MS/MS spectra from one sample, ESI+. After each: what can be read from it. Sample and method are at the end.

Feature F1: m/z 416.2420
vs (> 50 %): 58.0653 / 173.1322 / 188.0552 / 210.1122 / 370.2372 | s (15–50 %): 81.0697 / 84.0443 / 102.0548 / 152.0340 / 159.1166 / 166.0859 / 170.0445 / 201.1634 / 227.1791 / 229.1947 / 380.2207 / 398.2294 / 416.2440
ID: Ion C24H34NO5+, likely [M+H]+ of C24H33NO5; structure open. Confidence 0.98. Retention 4.9 min.
Peak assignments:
  416.2440 = precursor
  380.2207 = C24H30NO3+ (2 H2O lost)
  370.2372 = C23H32NO3+ (CH2O2 lost)
  229.1947 = C17H25+
  227.1791 = C17H23+
  210.1122 = C11H16NO3+
  201.1634 = C15H21+
  188.0552 = C7H10NO5+
  173.1322 = C13H17+
  170.0445 = C7H8NO4+
  166.0859 = C9H12NO2+
  159.1166 = C12H15+
  152.0340 = C7H6NO3+
  102.0548 = C4H8NO2+
  84.0443 = C4H6NO+
  81.0697 = C6H9+
  58.0653 = C3H8N+

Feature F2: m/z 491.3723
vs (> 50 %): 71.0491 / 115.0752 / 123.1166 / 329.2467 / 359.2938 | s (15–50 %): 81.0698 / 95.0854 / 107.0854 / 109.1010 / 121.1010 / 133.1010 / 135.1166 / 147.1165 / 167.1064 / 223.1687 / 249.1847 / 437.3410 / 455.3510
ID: The ion is C30H51O5+. Confidence 1.00. Retention 5.0 min.
Peak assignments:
  455.3510 = C30H47O3+ (2 H2O lost)
  437.3410 = C30H45O2+ (3 H2O lost)
  359.2938 = C24H39O2+
  329.2467 = C22H33O2+
  249.1847 = C16H25O2+
  223.1687 = C14H23O2+
  167.1064 = C10H15O2+
  147.1165 = C11H15+
  135.1166 = C10H15+
  133.1010 = C10H13+
  123.1166 = C9H15+
  121.1010 = C9H13+
  115.0752 = C6H11O2+
  109.1010 = C8H13+
  107.0854 = C8H11+
  95.0854 = C7H11+
  81.0698 = C6H9+
  71.0491 = C4H7O+

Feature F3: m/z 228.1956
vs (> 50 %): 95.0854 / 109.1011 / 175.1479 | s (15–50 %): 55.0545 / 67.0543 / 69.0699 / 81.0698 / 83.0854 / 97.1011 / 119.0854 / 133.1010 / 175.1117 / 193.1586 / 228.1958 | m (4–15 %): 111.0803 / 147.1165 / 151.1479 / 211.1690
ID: The ion is C13H26NO2+. Confidence 1.00. Retention 4.9 min.
Peak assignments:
  228.1958 = precursor
  211.1690 = C13H23O2+ (NH3 lost)
  193.1586 = C13H21O+ (H2O + NH3 lost)
  175.1479 = C13H19+ (2 H2O + NH3 lost)
  151.1479 = C11H19+ (C2H7NO2 lost)
  147.1165 = C11H15+ (C2H11NO2 lost)
  133.1010 = C10H13+ (C3H13NO2 lost)
  119.0854 = C9H11+
  111.0803 = C7H11O+
  109.1011 = C8H13+
  97.1011 = C7H13+
  95.0854 = C7H11+
  83.0854 = C6H11+
  81.0698 = C6H9+
  69.0699 = C5H9+
  67.0543 = C5H7+
  55.0545 = C4H7+

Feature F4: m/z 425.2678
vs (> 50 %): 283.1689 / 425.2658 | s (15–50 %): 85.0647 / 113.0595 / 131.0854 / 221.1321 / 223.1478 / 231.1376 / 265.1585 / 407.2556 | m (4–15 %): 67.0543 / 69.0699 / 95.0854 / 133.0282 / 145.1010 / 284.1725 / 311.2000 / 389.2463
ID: The ion is C27H37O4+. Confidence 1.00. Retention 5.0 min.
Peak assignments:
  425.2658 = precursor
  389.2463 = C27H33O2+ (2 H2O lost)
  311.2000 = C21H27O2+
  283.1689 = C19H23O2+
  265.1585 = C19H21O+
  231.1376 = C15H19O2+
  223.1478 = C17H19+
  221.1321 = C17H17+
  145.1010 = C11H13+
  133.0282 = C8H5O2+
  131.0854 = C10H11+
  113.0595 = C6H9O2+
  95.0854 = C7H11+
  85.0647 = C5H9O+
  69.0699 = C5H9+
  67.0543 = C5H7+

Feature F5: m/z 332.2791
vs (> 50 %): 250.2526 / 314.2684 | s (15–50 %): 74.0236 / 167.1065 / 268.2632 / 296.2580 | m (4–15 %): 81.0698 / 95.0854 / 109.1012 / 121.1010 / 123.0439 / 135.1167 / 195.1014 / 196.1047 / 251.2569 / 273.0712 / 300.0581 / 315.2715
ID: Ion C18H38NO4+, likely [M+H]+ of C18H37NO4; structure open. Confidence 0.98. Retention 4.9 min.
Peak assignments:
  314.2684 = C18H36NO3+ (H2O lost)
  296.2580 = C18H34NO2+ (2 H2O lost)
  268.2632 = C17H34NO+ (CH2O2 + H2O lost)
  250.2526 = C17H32N+ (CH6O4 lost)
  167.1065 = C10H15O2+
  135.1167 = C10H15+
  123.0439 = C7H7O2+
  121.1010 = C9H13+
  109.1012 = C8H13+
  95.0854 = C7H11+
  81.0698 = C6H9+
  74.0236 = C2H4NO2+
Candidates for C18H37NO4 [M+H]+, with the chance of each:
  10% Simplifungin, CCCCCCC(O)CCCCCCCCC(O)C(N)C(=O)O
  3% CCCCCCCCCCCCCC(O)CC(O)C(N)C(=O)O (in silico)
  87% other

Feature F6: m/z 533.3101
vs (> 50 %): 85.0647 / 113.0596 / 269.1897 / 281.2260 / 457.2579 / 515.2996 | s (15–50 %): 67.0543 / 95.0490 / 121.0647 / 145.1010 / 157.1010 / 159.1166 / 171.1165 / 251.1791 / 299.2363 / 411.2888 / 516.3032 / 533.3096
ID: The ion is C30H45O8+. Confidence 0.99. Retention 5.0 min.
Peak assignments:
  533.3096 = precursor
  515.2996 = C30H43O7+ (H2O lost)
  457.2579 = C27H37O6+ (C3H8O2 lost)
  411.2888 = C27H39O3+
  299.2363 = C21H31O+
  281.2260 = C21H29+
  269.1897 = C19H25O+
  251.1791 = C19H23+
  171.1165 = C13H15+
  159.1166 = C12H15+
  157.1010 = C12H13+
  145.1010 = C11H13+
  121.0647 = C8H9O+
  113.0596 = C6H9O2+
  95.0490 = C6H7O+
  85.0647 = C5H9O+
  67.0543 = C5H7+

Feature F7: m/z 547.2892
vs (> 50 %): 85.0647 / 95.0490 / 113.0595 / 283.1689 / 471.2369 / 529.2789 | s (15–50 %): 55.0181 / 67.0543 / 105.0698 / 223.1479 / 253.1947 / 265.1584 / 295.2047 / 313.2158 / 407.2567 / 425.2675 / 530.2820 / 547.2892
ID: The ion is C30H43O9+. Confidence 0.93. Retention 5.0 min.
Peak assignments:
  547.2892 = precursor
  529.2789 = C30H41O8+ (H2O lost)
  471.2369 = C27H35O7+ (C3H8O2 lost)
  425.2675 = C27H37O4+
  407.2567 = C27H35O3+
  313.2158 = C21H29O2+
  295.2047 = C21H27O+
  283.1689 = C19H23O2+
  265.1584 = C19H21O+
  253.1947 = C19H25+
  223.1479 = C17H19+
  113.0595 = C6H9O2+
  105.0698 = C8H9+
  95.0490 = C6H7O+
  85.0647 = C5H9O+
  67.0543 = C5H7+
  55.0181 = C3H3O+

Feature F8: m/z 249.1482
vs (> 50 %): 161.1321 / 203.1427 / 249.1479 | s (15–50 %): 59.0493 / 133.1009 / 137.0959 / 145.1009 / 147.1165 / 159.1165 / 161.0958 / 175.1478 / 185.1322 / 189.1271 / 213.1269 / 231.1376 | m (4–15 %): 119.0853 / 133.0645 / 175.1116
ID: Ion C15H21O3+, likely [M+H]+ of C15H20O3; structure open. Confidence 0.96. Retention 4.9 min.
Peak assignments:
  249.1479 = precursor
  231.1376 = C15H19O2+ (H2O lost)
  213.1269 = C15H17O+ (2 H2O lost)
  203.1427 = C14H19O+ (CH2O2 lost)
  189.1271 = C13H17O+ (C2H4O2 lost)
  185.1322 = C14H17+ (CH2O2 + H2O lost)
  175.1478 = C13H19+ (C2H2O3 lost)
  175.1116 = C12H15O+ (C3H6O2 lost)
  161.1321 = C12H17+ (C3H4O3 lost)
  161.0958 = C11H13O+ (C4H8O2 lost)
  159.1165 = C12H15+ (C3H6O3 lost)
  147.1165 = C11H15+
  145.1009 = C11H13+
  137.0959 = C9H13O+
  133.1009 = C10H13+
  133.0645 = C9H9O+
  119.0853 = C9H11+
  59.0493 = C3H7O+

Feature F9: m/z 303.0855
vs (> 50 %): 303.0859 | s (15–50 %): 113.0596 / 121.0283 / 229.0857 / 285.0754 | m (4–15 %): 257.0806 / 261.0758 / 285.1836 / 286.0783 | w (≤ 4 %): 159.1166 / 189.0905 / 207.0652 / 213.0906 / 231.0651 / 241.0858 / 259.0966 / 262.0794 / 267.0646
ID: Ion C16H15O6+, likely [M+H]+ of C16H14O6; structure open. Confidence 0.88. Retention 4.9 min.
Peak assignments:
  303.0859 = precursor
  285.0754 = C16H13O5+ (H2O lost)
  261.0758 = C14H13O5+ (C2H2O lost)
  259.0966 = C15H15O4+ (CO2 lost)
  257.0806 = C15H13O4+ (CH2O2 lost)
  241.0858 = C15H13O3+ (CH2O3 lost)
  231.0651 = C13H11O4+ (C3H4O2 lost)
  229.0857 = C14H13O3+ (C2H2O3 lost)
  213.0906 = C14H13O2+ (C2H2O4 lost)
  207.0652 = C11H11O4+ (C5H4O2 lost)
  189.0905 = C12H13O2+
  121.0283 = C7H5O2+
  113.0596 = C6H9O2+

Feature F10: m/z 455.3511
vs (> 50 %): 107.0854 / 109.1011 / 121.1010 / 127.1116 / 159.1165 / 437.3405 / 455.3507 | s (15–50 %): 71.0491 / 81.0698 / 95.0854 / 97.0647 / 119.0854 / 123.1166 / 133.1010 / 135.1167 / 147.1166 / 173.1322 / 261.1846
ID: The ion is C30H47O3+. Confidence 1.00. Retention 5.0 min.
Peak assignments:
  455.3507 = precursor
  437.3405 = C30H45O2+ (H2O lost)
  261.1846 = C17H25O2+
  173.1322 = C13H17+
  159.1165 = C12H15+
  147.1166 = C11H15+
  135.1167 = C10H15+
  133.1010 = C10H13+
  127.1116 = C8H15O+
  123.1166 = C9H15+
  121.1010 = C9H13+
  119.0854 = C9H11+
  109.1011 = C8H13+
  107.0854 = C8H11+
  97.0647 = C6H9O+
  95.0854 = C7H11+
  81.0698 = C6H9+
  71.0491 = C4H7O+

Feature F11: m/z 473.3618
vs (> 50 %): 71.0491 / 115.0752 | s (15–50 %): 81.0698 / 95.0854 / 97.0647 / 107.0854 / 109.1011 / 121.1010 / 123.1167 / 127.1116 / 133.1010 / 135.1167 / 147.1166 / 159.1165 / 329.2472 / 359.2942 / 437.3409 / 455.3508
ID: The ion is C30H49O4+. Confidence 1.00. Retention 5.0 min.
Peak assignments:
  455.3508 = C30H47O3+ (H2O lost)
  437.3409 = C30H45O2+ (2 H2O lost)
  359.2942 = C24H39O2+
  329.2472 = C22H33O2+
  159.1165 = C12H15+
  147.1166 = C11H15+
  135.1167 = C10H15+
  133.1010 = C10H13+
  127.1116 = C8H15O+
  123.1167 = C9H15+
  121.1010 = C9H13+
  115.0752 = C6H11O2+
  109.1011 = C8H13+
  107.0854 = C8H11+
  97.0647 = C6H9O+
  95.0854 = C7H11+
  81.0698 = C6H9+
  71.0491 = C4H7O+

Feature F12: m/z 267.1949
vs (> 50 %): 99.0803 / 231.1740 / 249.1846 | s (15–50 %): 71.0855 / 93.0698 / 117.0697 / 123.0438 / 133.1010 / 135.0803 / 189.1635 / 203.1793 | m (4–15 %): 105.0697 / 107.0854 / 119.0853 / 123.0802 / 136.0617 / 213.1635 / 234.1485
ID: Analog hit: FA 18:2;O | [M+H]+ | delta -30.0470 | -C2H6. So [M+H]+ of C16H26O3. Treat the relationship as a lead only. Retention 4.9 min.
Peak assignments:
  249.1846 = C16H25O2+ (H2O lost)
  231.1740 = C16H23O+ (2 H2O lost)
  213.1635 = C16H21+ (3 H2O lost)
  203.1793 = C15H23+ (CH2O2 + H2O lost)
  135.0803 = C9H11O+
  133.1010 = C10H13+
  123.0802 = C8H11O+
  119.0853 = C9H11+
  117.0697 = C9H9+
  107.0854 = C8H11+
  105.0697 = C8H9+
  99.0803 = C6H11O+
  93.0698 = C7H9+

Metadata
Source: Alternaria
Acquired on: Q Exactive
Study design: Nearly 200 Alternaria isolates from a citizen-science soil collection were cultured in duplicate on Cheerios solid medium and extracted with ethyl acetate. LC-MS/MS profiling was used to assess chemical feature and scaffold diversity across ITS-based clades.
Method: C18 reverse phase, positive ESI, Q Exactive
Material: fungal culture extract
Time: 3 weeks
Extract: ethyl acetate
Data set: Chemical and Genetic Fungal Diversity
Keywords: LCMS, ALTERNARIA
